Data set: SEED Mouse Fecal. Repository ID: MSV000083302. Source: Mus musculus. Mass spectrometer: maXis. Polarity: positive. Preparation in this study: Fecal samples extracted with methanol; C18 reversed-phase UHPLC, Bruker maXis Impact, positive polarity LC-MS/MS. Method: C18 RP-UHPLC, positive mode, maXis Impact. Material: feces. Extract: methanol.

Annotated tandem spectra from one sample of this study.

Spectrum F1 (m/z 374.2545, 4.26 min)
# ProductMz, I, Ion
81.0700, 7, C6H9+
83.0849, 6, C6H11+
85.0288, 100, C4H5O2+
93.0715, 7, 
95.0854, 9, C7H11+
97.0654, 6, C6H9O+
99.0786, 7, 
105.0704, 5, C8H9+
107.0864, 11, C8H11+
109.1002, 5, C8H13+
119.0858, 5, C9H11+
121.1011, 10, C9H13+
125.0953, 5, C8H13O+
133.1017, 6, C10H13+
135.1163, 7, C10H15+
144.1015, 17, C7H14NO2+
145.1016, 5, C11H13+
147.0444, 7, C9H7O2+
147.1161, 6, C11H15+
149.1326, 40, C11H17+
150.1363, 6, 
151.1124, 14, C10H15O+
159.1179, 9, 
161.1322, 9, C12H17+
163.1119, 9, C11H15O+
167.1433, 34, C11H19O+
177.1270, 6, C12H17O+
179.0344, 32, C9H7O4+
179.1423, 8, C12H19O+
213.1490, 24, C12H21O3+
231.1601, 30, C12H23O4+
269.1765, 19, C18H23NO+•
277.2185, 5, 
297.1715, 14, 
315.1800, 8, C16H27O6+
374.2535, 70, precursor
Result: Fragments are those of a acylcarnitine. Mass fits CAR 12:1;O2, C19H35NO6, as [M+H]+.

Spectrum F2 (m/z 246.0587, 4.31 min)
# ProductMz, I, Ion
105.0697, 5, C8H9+
112.9904, 3, 
129.0716, 5, 
130.0250, 3, 
131.0863, 3, 
140.0501, 3, 
144.0844, 3, 
145.0652, 6, C10H9O+
154.0643, 5, C11H8N+
157.0661, 3, 
159.0261, 4, 
160.0761, 4, 
166.0643, 7, C12H8N+
167.0713, 6, 
172.0736, 3, 
173.0815, 12, 
176.0529, 9, C10H10NS+
177.0358, 3, 
182.0591, 17, C12H8NO+
183.0630, 3, 
184.0764, 12, C12H10NO+
185.0866, 3, 
186.0389, 3, 
194.0607, 9, C13H8NO+
198.0562, 4, 
201.0363, 11, C12H9OS+
204.0483, 15, C11H10NOS+
205.0547, 3, 
212.0702, 20, C13H10NO2+
213.0761, 6, 
216.0509, 5, 
228.0474, 100, C13H10NOS+
229.0505, 15, 
230.0446, 3, 
231.0338, 8, 
246.0579, 10, precursor
Result: C13H12NO2S+; most likely C13H11NO2S as [M+H]+. No structure assigned.

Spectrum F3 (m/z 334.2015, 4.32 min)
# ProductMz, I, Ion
95.0872, 8, 
105.0687, 10, 
121.0659, 7, 
121.1016, 11, C9H13+
133.1031, 10, 
145.0999, 18, 
147.1175, 14, C11H15+
148.1145, 9, 
159.1183, 13, 
162.0901, 11, 
173.1296, 8, 
177.1254, 7, 
189.1275, 8, C13H17O+
203.1025, 8, 
204.0994, 7, 
227.1182, 9, 
228.1325, 9, 
230.1176, 21, C14H16NO2+
231.1252, 12, C14H17NO2+•
241.1353, 8, 
243.1483, 27, 
245.1286, 22, 
246.1319, 7, 
257.1661, 40, 
258.1646, 9, 
286.1293, 8, 
287.1354, 7, 
288.1968, 100, C18H26NO2+
289.1987, 22, 
301.1570, 9, 
302.1631, 34, 
303.1653, 7, 
316.1905, 78, C19H26NO3+
317.1870, 22, 
318.2003, 7, 
334.2019, 29, precursor
Result: Composition C19H28NO4+; not identified further.
